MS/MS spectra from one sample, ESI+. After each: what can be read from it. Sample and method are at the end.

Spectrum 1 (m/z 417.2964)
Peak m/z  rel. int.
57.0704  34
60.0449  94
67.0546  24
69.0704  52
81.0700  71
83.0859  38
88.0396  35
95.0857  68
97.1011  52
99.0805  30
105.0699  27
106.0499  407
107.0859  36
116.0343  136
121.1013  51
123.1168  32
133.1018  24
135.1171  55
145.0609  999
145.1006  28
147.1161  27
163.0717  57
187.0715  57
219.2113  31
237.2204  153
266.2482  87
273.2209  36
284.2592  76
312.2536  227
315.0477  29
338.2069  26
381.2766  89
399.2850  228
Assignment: Ion C21H41N2O6+, likely [M+H]+ of C21H40N2O6; structure open. RT 5.1 min.
Structure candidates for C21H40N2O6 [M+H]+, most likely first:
CCCCCCCCCCCCCC(O)CC(=O)NCC(=O)NC(CO)C(=O)O (in silico) (0.15)
CC(C)CCCCCCCCCCC(O)CC(=O)NCC(=O)NC(CO)C(=O)O (in silico) (0.06)
none of these (0.79)
Assigned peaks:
60.0449 C2H6NO+
69.0704 C5H9+
81.0700 C6H9+
95.0857 C7H11+
97.1011 C7H13+
106.0499 C3H8NO3+
116.0343 C4H6NO3+
121.1013 C9H13+
135.1171 C10H15+
145.0609 C5H9N2O3+
163.0717 C5H11N2O4+
187.0715 C7H11N2O4+
266.2482 C17H32NO+
284.2592 C17H34NO2+
312.2536 C18H34NO3+
399.2850 C21H39N2O5+

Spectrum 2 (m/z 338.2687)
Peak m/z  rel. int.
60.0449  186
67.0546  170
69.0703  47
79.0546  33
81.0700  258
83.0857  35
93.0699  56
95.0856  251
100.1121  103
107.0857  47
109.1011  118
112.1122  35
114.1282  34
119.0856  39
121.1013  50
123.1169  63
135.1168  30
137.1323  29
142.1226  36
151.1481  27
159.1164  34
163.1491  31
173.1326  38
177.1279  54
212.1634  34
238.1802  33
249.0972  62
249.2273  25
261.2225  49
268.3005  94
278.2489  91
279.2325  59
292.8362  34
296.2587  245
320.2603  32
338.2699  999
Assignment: Ion formula C20H36NO3+; adduct and structure open. RT 5.7 min.
Assigned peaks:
60.0449 C2H6NO+
67.0546 C5H7+
69.0703 C5H9+
79.0546 C6H7+
81.0700 C6H9+
83.0857 C6H11+
93.0699 C7H9+
95.0856 C7H11+
100.1121 C6H14N+
107.0857 C8H11+
109.1011 C8H13+
112.1122 C7H14N+
114.1282 C7H16N+
119.0856 C9H11+
121.1013 C9H13+
123.1169 C9H15+
135.1168 C10H15+
137.1323 C10H17+
142.1226 C8H16NO+
151.1481 C11H19+
159.1164 C12H15+
163.1491 C12H19+
173.1326 C13H17+
177.1279 C12H17O+
238.1802 C14H24NO2+
261.2225 C18H29O+
278.2489 C18H32NO+
279.2325 C18H31O2+
296.2587 C18H34NO2+
338.2699 precursor

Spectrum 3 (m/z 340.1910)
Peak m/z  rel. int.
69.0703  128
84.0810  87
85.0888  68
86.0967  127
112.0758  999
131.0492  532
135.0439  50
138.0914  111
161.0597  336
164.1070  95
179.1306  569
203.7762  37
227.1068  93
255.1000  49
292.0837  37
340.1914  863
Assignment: Ion formula C21H26NO3+; adduct and structure open. RT 5.3 min.
Assigned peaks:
69.0703 C5H9+
84.0810 C5H10N+
86.0967 C5H12N+
112.0758 C6H10NO+
131.0492 C9H7O+
135.0439 C8H7O2+
138.0914 C8H12NO+
161.0597 C10H9O2+
164.1070 C10H14NO+
179.1306 C11H17NO+•
227.1068 C15H15O2+
340.1914 precursor

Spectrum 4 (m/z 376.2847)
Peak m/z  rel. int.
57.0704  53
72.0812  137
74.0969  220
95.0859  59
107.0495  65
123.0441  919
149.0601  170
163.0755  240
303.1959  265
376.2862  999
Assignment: Ion C23H38NO3+, likely [M+H]+ of C23H37NO3; structure open. Class: Phenols. RT 5.4 min.
Structure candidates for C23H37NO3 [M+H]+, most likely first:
CC(C)CNC(=O)C=CCCCCCCCCCCc1ccc(O)c(O)c1 (in silico) (0.14)
none of these (0.86)
Assigned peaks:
57.0704 C4H9+
72.0812 C4H10N+
74.0969 C4H12N+
95.0859 C7H11+
107.0495 C7H7O+
123.0441 C7H7O2+
149.0601 C9H9O2+
163.0755 C10H11O2+
303.1959 C19H27O3+
376.2862 precursor

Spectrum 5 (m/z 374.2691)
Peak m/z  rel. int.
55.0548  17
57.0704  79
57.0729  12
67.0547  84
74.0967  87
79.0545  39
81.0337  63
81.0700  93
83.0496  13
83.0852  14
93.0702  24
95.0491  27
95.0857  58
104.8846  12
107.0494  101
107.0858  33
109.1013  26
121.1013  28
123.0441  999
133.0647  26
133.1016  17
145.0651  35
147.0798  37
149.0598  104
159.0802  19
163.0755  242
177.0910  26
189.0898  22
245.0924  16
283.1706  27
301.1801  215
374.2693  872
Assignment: Ion formula C23H36NO3+; adduct and structure open. Class: Phenols. RT 5.3 min.
Assigned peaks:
57.0704 C4H9+
67.0547 C5H7+
74.0967 C4H12N+
81.0337 C5H5O+
81.0700 C6H9+
95.0857 C7H11+
107.0494 C7H7O+
123.0441 C7H7O2+
149.0598 C9H9O2+
163.0755 C10H11O2+
301.1801 C19H25O3+
374.2693 precursor

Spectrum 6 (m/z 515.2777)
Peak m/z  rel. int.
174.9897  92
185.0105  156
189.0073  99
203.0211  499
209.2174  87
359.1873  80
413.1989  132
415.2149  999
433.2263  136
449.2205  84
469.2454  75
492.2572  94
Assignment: No annotation. RT 5.6 min.

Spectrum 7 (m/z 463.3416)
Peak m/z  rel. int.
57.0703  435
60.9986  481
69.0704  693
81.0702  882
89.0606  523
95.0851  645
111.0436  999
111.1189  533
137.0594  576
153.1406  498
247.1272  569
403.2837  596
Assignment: Ion formula C28H47O5+; adduct and structure open. RT 5.8 min.
Structure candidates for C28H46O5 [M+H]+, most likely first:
COC1=C(OC)C(=O)C(CC=C(C)CCCC(C)CCCC(C)CCCC(C)C)=C(O)C1=O (0.29)
none of these (0.71)
Assigned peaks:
57.0703 C4H9+
69.0704 C5H9+
81.0702 C6H9+
95.0851 C7H11+
111.0436 C6H7O2+
137.0594 C8H9O2+
403.2837 C25H39O4+

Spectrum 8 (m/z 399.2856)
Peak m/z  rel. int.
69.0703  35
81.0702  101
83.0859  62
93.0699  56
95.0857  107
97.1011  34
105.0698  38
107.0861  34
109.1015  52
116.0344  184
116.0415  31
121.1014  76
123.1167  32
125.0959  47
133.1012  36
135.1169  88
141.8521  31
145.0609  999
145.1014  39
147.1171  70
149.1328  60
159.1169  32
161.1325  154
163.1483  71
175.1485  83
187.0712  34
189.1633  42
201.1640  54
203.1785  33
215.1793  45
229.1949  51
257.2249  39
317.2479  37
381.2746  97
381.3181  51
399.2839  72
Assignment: Ion formula C21H39N2O5+; adduct and structure open. This ion alone may not settle the call. RT 5.1 min.
Assigned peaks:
81.0702 C6H9+
83.0859 C6H11+
93.0699 C7H9+
95.0857 C7H11+
109.1015 C8H13+
116.0344 C4H6NO3+
121.1014 C9H13+
125.0959 C8H13O+
135.1169 C10H15+
145.0609 C5H9N2O3+
147.1171 C11H15+
149.1328 C11H17+
161.1325 C12H17+
163.1483 C12H19+
175.1485 C13H19+
189.1633 C14H21+
201.1640 C15H21+
215.1793 C16H23+
381.2746 C21H37N2O4+
399.2839 precursor

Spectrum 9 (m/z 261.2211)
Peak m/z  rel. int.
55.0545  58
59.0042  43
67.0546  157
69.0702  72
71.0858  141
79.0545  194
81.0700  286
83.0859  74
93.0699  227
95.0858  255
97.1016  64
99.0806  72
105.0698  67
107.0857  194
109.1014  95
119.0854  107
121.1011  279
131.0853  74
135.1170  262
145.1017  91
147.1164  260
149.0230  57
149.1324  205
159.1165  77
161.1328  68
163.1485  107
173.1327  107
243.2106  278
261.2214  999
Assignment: Ion formula C18H29O+; adduct and structure open. RT 5.7 min.
Assigned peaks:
55.0545 C4H7+
67.0546 C5H7+
69.0702 C5H9+
71.0858 C5H11+
79.0545 C6H7+
81.0700 C6H9+
83.0859 C6H11+
93.0699 C7H9+
95.0858 C7H11+
97.1016 C7H13+
99.0806 C6H11O+
105.0698 C8H9+
107.0857 C8H11+
109.1014 C8H13+
119.0854 C9H11+
121.1011 C9H13+
131.0853 C10H11+
135.1170 C10H15+
145.1017 C11H13+
147.1164 C11H15+
149.1324 C11H17+
159.1165 C12H15+
161.1328 C12H17+
163.1485 C12H19+
173.1327 C13H17+
243.2106 C18H27+
261.2214 precursor

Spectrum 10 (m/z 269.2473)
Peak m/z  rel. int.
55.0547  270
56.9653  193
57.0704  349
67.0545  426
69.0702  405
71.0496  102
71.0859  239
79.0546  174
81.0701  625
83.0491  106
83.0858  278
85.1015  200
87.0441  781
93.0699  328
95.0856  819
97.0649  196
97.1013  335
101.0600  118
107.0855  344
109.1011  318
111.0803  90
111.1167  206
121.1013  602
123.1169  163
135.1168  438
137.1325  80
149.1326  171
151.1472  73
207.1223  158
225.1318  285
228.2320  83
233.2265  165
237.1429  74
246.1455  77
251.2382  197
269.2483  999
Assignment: Ion formula C17H33O2+; adduct and structure open. RT 5.8 min.
Assigned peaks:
55.0547 C4H7+
57.0704 C4H9+
67.0545 C5H7+
69.0702 C5H9+
71.0496 C4H7O+
71.0859 C5H11+
79.0546 C6H7+
81.0701 C6H9+
83.0491 C5H7O+
83.0858 C6H11+
85.1015 C6H13+
87.0441 C4H7O2+
93.0699 C7H9+
95.0856 C7H11+
97.0649 C6H9O+
97.1013 C7H13+
101.0600 C5H9O2+
107.0855 C8H11+
109.1011 C8H13+
111.0803 C7H11O+
111.1167 C8H15+
121.1013 C9H13+
123.1169 C9H15+
135.1168 C10H15+
137.1325 C10H17+
151.1472 C11H19+
233.2265 C17H29+
269.2483 precursor

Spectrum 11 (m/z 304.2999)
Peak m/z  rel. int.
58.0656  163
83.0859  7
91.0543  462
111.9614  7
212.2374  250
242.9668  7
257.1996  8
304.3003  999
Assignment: Ion formula C21H38N+; adduct and structure open. Class: Benzene and substituted derivatives. RT 5.2 min.
Assigned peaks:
58.0656 C3H8N+
91.0543 C7H7+
212.2374 C14H30N+
304.3003 precursor

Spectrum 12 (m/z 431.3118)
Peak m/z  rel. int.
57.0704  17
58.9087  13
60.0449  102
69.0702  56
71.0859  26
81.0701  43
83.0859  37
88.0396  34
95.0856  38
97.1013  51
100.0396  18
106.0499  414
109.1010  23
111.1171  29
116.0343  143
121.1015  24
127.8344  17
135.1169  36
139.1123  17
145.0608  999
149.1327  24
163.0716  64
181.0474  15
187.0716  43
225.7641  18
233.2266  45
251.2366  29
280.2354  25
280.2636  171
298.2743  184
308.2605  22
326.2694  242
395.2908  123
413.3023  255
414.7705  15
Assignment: Ion C22H43N2O6+, likely [M+H]+ of C22H42N2O6; structure open. Class: Carboxylic acids and derivatives. RT 5.3 min.
Structure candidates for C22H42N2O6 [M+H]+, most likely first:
N-3-hydroxy-13-methyl-hexadecanoyl glycyl-serine, CC(C)CCCCCCCCCCCC(O)CC(=O)NCC(=O)NC(CO)C(=O)O (0.30)
CCCCCCCCCCCCCCC(O)CC(=O)NCC(=O)NC(CO)C(=O)O (in silico) (0.03)
CCCC(C)CCCCCCCCCC(O)CC(=O)NCC(=O)NC(CO)C(=O)O (0.03)
none of these (0.64)
Assigned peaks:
60.0449 C2H6NO+
69.0702 C5H9+
81.0701 C6H9+
97.1013 C7H13+
106.0499 C3H8NO3+
116.0343 C4H6NO3+
145.0608 C5H9N2O3+
163.0716 C5H11N2O4+
187.0716 C7H11N2O4+
233.2266 C17H29+
280.2636 C18H34NO+
298.2743 C18H36NO2+
326.2694 C19H36NO3+
395.2908 C22H39N2O4+
413.3023 C22H41N2O5+

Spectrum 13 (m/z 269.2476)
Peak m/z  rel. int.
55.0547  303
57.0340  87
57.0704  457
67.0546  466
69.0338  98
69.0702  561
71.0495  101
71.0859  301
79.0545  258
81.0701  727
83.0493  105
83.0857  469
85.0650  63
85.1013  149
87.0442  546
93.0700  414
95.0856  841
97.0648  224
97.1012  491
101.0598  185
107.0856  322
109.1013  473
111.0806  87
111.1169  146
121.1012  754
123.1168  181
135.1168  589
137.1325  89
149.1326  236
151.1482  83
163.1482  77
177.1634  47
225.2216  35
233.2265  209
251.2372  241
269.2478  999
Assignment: Ion formula C17H33O2+; adduct and structure open. RT 5.3 min.
Assigned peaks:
55.0547 C4H7+
57.0340 C3H5O+
57.0704 C4H9+
67.0546 C5H7+
69.0338 C4H5O+
69.0702 C5H9+
71.0495 C4H7O+
71.0859 C5H11+
79.0545 C6H7+
81.0701 C6H9+
83.0493 C5H7O+
83.0857 C6H11+
85.0650 C5H9O+
85.1013 C6H13+
87.0442 C4H7O2+
93.0700 C7H9+
95.0856 C7H11+
97.0648 C6H9O+
97.1012 C7H13+
101.0598 C5H9O2+
107.0856 C8H11+
109.1013 C8H13+
111.0806 C7H11O+
111.1169 C8H15+
121.1012 C9H13+
123.1168 C9H15+
135.1168 C10H15+
137.1325 C10H17+
151.1482 C11H19+
225.2216 C15H29O+
233.2265 C17H29+
251.2372 C17H31O+
269.2478 precursor

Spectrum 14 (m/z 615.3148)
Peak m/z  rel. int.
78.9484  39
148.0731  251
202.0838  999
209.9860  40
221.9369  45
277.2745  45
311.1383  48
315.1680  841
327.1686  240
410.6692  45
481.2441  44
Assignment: Ion C33H44N4NaO6+, likely [M+Na]+ of C33H44N4O6; structure open. RT 5.5 min.
Structure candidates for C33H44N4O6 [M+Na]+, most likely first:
C=CC1=C(C)C(Cc2[nH]c(CC3=C(CCC(=O)O)C(C)C(=CC4NC(=O)C(C)C4CC)N3)c(CCC(=O)O)c2C)NC1=O (0.14)
none of these (0.86)
Assigned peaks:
148.0731 C7H11NNaO+
202.0838 C10H13NNaO2+
311.1383 C18H19N2O3+
315.1680 C16H24N2NaO3+
327.1686 C17H24N2NaO3+

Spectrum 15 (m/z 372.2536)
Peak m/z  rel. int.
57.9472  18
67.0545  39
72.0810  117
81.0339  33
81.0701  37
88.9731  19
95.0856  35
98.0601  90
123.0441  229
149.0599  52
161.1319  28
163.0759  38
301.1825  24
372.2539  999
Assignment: Ion C23H34NO3+, likely [M+H]+ of C23H33NO3; structure open. Class: Phenols. RT 5.2 min.
Structure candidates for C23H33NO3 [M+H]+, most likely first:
O=C(C=CC=CCCCCCCCCc1ccc(O)c(O)c1)N1CCCC1 (in silico) (0.17)
none of these (0.83)
Assigned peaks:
67.0545 C5H7+
72.0810 C4H10N+
81.0339 C5H5O+
81.0701 C6H9+
95.0856 C7H11+
98.0601 C5H8NO+
123.0441 C7H7O2+
149.0599 C9H9O2+
161.1319 C12H17+
163.0759 C10H11O2+
372.2539 precursor

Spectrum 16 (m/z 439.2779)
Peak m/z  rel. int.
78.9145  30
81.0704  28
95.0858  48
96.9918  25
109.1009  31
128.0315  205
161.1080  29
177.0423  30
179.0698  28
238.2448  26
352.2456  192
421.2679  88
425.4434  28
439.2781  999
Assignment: Ion C21H40N2NaO6+, likely [M+Na]+ of C21H40N2O6; structure open. Class: Carboxylic acids and derivatives. RT 5.1 min.
Structure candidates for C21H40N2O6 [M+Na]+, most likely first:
CCCCCCCCCCCCCC(O)CC(=O)NCC(=O)NC(CO)C(=O)O (in silico) (0.07)
CC(C)CCCCCCCCCCC(O)CC(=O)NCC(=O)NC(CO)C(=O)O (in silico) (0.05)
none of these (0.88)
Assigned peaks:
81.0704 C6H9+
95.0858 C7H11+
96.9918 C4HO3+
109.1009 C8H13+
128.0315 C3H7NNaO3+
161.1080 C10H13N2+
179.0698 C10H11O3+
352.2456 C18H35NNaO4+
421.2679 C21H38N2NaO5+
439.2781 precursor

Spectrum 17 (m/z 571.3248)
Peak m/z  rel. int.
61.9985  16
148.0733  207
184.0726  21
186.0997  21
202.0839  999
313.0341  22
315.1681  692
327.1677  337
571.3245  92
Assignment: No annotation. RT 5.7 min.

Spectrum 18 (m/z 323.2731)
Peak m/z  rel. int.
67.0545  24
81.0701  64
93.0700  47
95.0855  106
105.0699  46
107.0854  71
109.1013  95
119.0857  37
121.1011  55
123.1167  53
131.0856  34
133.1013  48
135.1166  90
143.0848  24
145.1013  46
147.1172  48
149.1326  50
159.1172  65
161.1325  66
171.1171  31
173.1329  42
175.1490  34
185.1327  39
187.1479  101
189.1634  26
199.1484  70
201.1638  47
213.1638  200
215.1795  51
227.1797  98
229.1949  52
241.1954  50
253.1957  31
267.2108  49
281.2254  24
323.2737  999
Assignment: Ion formula C24H35+; adduct and structure open. RT 5.6 min.
Assigned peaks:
67.0545 C5H7+
81.0701 C6H9+
93.0700 C7H9+
95.0855 C7H11+
105.0699 C8H9+
107.0854 C8H11+
109.1013 C8H13+
119.0857 C9H11+
121.1011 C9H13+
123.1167 C9H15+
131.0856 C10H11+
133.1013 C10H13+
135.1166 C10H15+
143.0848 C11H11+
145.1013 C11H13+
147.1172 C11H15+
149.1326 C11H17+
159.1172 C12H15+
161.1325 C12H17+
171.1171 C13H15+
173.1329 C13H17+
175.1490 C13H19+
185.1327 C14H17+
187.1479 C14H19+
189.1634 C14H21+
199.1484 C15H19+
201.1638 C15H21+
213.1638 C16H21+
215.1795 C16H23+
227.1797 C17H23+
229.1949 C17H25+
241.1954 C18H25+
253.1957 C19H25+
267.2108 C20H27+
281.2254 C21H29+
323.2737 precursor

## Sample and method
Sample origin: Homo sapiens
Acquired on: Q Exactive
Study design: Pilot metabolomics of people with rheumatoid arthritis on a diet intervention. Feces, blood plasma and blood serum were sampled before (day -14), at start (day 0) and after (day +14) the diet.
Material: feces
Clinical group: rheumatoid arthritis
Treatment: Rox diet
Time: 14 days before diet
Dataset: Pilot Data - Human Rheumatoid arthritis
